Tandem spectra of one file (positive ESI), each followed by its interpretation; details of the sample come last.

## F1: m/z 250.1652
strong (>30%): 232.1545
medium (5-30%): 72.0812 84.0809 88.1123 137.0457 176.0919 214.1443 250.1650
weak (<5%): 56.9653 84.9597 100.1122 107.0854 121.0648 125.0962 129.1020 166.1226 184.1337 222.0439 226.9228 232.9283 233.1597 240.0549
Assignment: Likely formula C11H23NO5 ([M+H]+, ion C11H24NO5+). Likely class: Organooxygen compounds. (p = 0.96). Elutes at 37 s.
Structure candidates for C11H23NO5 [M+H]+, most likely first: 0.09 3,4,5,6-tetrahydroxy-2-(pentylamino)hexanal, CCCCCNC(C=O)C(O)C(O)C(O)CO | 0.04 CC(C)CCNCC1OC(O)(CO)C(O)C1O | 0.03 CC(C)CCNC(C=O)C(O)C(O)C(O)CO (in silico) | 0.84 none of these
Assigned peaks: m/z 250.1650 precursor | m/z 232.1545 C11H22NO4+ (loss of H2O) | m/z 214.1443 C11H20NO3+ (loss of 2 H2O) | m/z 176.0919 C7H14NO4+ (loss of C4H10O) | m/z 88.1123 C5H14N+ (loss of C6H10O5) | m/z 84.0809 C5H10N+ (loss of C6H14O5) | m/z 72.0812 C4H10N+ (loss of C7H14O5)

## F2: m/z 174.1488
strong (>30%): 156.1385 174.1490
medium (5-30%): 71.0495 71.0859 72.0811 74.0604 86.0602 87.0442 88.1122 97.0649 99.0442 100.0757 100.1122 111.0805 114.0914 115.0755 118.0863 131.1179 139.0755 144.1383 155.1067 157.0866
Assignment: Ion formula C9H20NO2+; adduct and structure open. (p = 1.00). Elutes at 37 s.
Structure candidates, most likely first: 0.30 4-Hydroxynonenal, CCCCCC(O)C=CC=O as [M+NH4]+ | 0.03 CCCC(C)NC(C)(C)C(=O)O as [M+H]+ (in silico) | 0.67 none of these
Assigned peaks: m/z 174.1490 precursor | m/z 156.1385 C9H18NO+ (loss of H2O) | m/z 144.1383 C8H18NO+ (loss of CH2O) | m/z 118.0863 C5H12NO2+ (loss of C4H8) | m/z 115.0755 C6H11O2+ (loss of C3H9N) | m/z 114.0914 C6H12NO+ (loss of C3H8O) | m/z 111.0805 C7H11O+ (loss of C2H9NO) | m/z 100.1122 C6H14N+ (loss of C3H6O2) | m/z 100.0757 C5H10NO+ (loss of C4H10O) | m/z 97.0649 C6H9O+ (loss of C3H11NO) | m/z 88.1122 C5H14N+ (loss of C4H6O2) | m/z 87.0442 C4H7O2+ (loss of C5H13N) | m/z 86.0602 C4H8NO+ (loss of C5H12O) | m/z 74.0604 C3H8NO+ (loss of C6H12O) | m/z 72.0811 C4H10N+ (loss of C5H10O2) | m/z 71.0859 C5H11+ (loss of C4H9NO2) | m/z 71.0495 C4H7O+ (loss of C5H13NO)

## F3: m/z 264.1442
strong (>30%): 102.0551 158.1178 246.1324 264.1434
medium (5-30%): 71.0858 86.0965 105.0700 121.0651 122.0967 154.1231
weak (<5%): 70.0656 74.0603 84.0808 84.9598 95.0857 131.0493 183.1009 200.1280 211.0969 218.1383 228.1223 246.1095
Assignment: Best ion formula, uncertain: C11H22NO6+. (p = 0.78). Elutes at 48 s.
Assigned peaks: m/z 264.1434 precursor | m/z 246.1324 C11H20NO5+ (loss of H2O) | m/z 218.1383 C10H20NO4+ (loss of CH2O2) | m/z 200.1280 C10H18NO3+ (loss of CH2O2 + H2O) | m/z 158.1178 C8H16NO2+ (loss of C3H6O4) | m/z 154.1231 C9H16NO+ (loss of C2H6O5) | m/z 131.0493 C9H7O+ (loss of C2H15NO5) | m/z 122.0967 C8H12N+ (loss of C3H10O6) | m/z 121.0651 C8H9O+ (loss of C3H13NO5) | m/z 105.0700 C8H9+ (loss of C3H13NO6) | m/z 102.0551 C4H8NO2+ (loss of C7H14O4) | m/z 86.0965 C5H12N+ (loss of C6H10O6) | m/z 84.0808 C5H10N+ (loss of C6H12O6) | m/z 71.0858 C5H11+ (loss of C6H11NO6) | m/z 70.0656 C4H8N+ (loss of C7H14O6)

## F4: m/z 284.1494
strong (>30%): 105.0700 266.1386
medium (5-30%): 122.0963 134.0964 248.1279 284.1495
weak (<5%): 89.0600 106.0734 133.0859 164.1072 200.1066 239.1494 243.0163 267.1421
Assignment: Likely formula C14H21NO5 ([M+H]+, ion C14H22NO5+). (p = 0.99). Elutes at 50 s.
Structure candidates for C14H21NO5 [M+H]+, most likely first: 0.14 3,4,5,6-tetrahydroxy-2-(2-phenylethylamino)hexanal, O=CC(NCCc1ccccc1)C(O)C(O)C(O)CO | 0.05 OCC1OC(O)(CNCCc2ccccc2)C(O)C1O (in silico) | 0.05 OC1COC(O)(CNCCc2ccccc2)C(O)C1O (in silico) | 0.03 OCC1(O)OC(CNCCc2ccccc2)C(O)C1O | 0.73 none of these
Assigned peaks: m/z 284.1495 precursor | m/z 266.1386 C14H20NO4+ (loss of H2O) | m/z 248.1279 C14H18NO3+ (loss of 2 H2O) | m/z 134.0964 C9H12N+ (loss of C5H10O5) | m/z 122.0963 C8H12N+ (loss of C6H10O5) | m/z 105.0700 C8H9+ (loss of C6H13NO5)

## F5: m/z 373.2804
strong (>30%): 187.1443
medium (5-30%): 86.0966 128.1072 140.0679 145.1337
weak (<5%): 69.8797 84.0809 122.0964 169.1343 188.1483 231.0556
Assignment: Ion formula C18H37N4O4+; adduct and structure open. (p = 1.00). Elutes at 62 s.
Assigned peaks: m/z 187.1443 C9H19N2O2+ (loss of C9H18N2O2) | m/z 145.1337 C7H17N2O+ | m/z 128.1072 C7H14NO+ | m/z 86.0966 C5H12N+

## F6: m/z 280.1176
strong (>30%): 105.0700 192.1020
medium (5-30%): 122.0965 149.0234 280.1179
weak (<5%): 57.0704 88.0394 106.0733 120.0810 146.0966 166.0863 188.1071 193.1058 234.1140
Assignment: Likely formula C14H17NO5 ([M+H]+, ion C14H18NO5+). Likely class: Carboxylic acids and derivatives. (p = 0.92). Elutes at 89 s.
Assigned peaks: m/z 280.1179 precursor | m/z 192.1020 C11H14NO2+ (loss of C3H4O3) | m/z 149.0234 C8H5O3+ (loss of C6H13NO2) | m/z 122.0965 C8H12N+ (loss of C6H6O5) | m/z 105.0700 C8H9+ (loss of C6H9NO5)

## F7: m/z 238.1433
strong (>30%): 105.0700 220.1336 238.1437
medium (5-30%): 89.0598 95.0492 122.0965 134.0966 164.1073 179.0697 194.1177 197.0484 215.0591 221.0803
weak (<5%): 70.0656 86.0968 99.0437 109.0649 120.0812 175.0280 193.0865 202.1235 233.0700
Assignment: Likely formula C13H19NO3 ([M+H]+, ion C13H20NO3+). (p = 0.93). Elutes at 93 s.
Assigned peaks: m/z 238.1437 precursor | m/z 220.1336 C13H18NO2+ (loss of H2O) | m/z 202.1235 C13H16NO+ (loss of 2 H2O) | m/z 194.1177 C11H16NO2+ (loss of C2H4O) | m/z 179.0697 C10H11O3+ (loss of C3H9N) | m/z 164.1073 C10H14NO+ (loss of C3H6O2) | m/z 134.0966 C9H12N+ (loss of C4H8O3) | m/z 122.0965 C8H12N+ (loss of C5H8O3) | m/z 120.0812 C8H10N+ (loss of C5H10O3) | m/z 105.0700 C8H9+ (loss of C5H11NO3) | m/z 95.0492 C6H7O+ (loss of C7H13NO2) | m/z 86.0968 C5H12N+ (loss of C8H8O3)

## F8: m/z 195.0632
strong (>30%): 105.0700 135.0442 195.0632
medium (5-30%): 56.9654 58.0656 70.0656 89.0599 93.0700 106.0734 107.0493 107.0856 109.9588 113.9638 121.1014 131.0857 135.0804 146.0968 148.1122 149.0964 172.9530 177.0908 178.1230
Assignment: Ion formula C8H12NaO4+; adduct and structure open. Another ion of the same compound would help confirm this. (p = 0.97). Elutes at 95 s.
Assigned peaks: m/z 195.0632 precursor | m/z 135.0442 C8H7O2+ (loss of H5NaO2) | m/z 107.0493 C7H7O+ (loss of CH5NaO3) | m/z 93.0700 C7H9+ (loss of CH3NaO4) | m/z 89.0599 C4H9O2+ (loss of C4H3NaO2)

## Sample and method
Organism or sample type: Homo sapiens
Mass spectrometer: Q Exactive
Preparation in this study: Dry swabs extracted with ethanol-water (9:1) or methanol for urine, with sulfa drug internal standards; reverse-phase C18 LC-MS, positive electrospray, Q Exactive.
Run details: material: vagina; extract: ethanol-water (9:1); clinical group: healthy; method: C18 positive ESI, Q Exactive
Project: Amerindians UrbanizationGradient
Tags: feces, urine, skin, urban
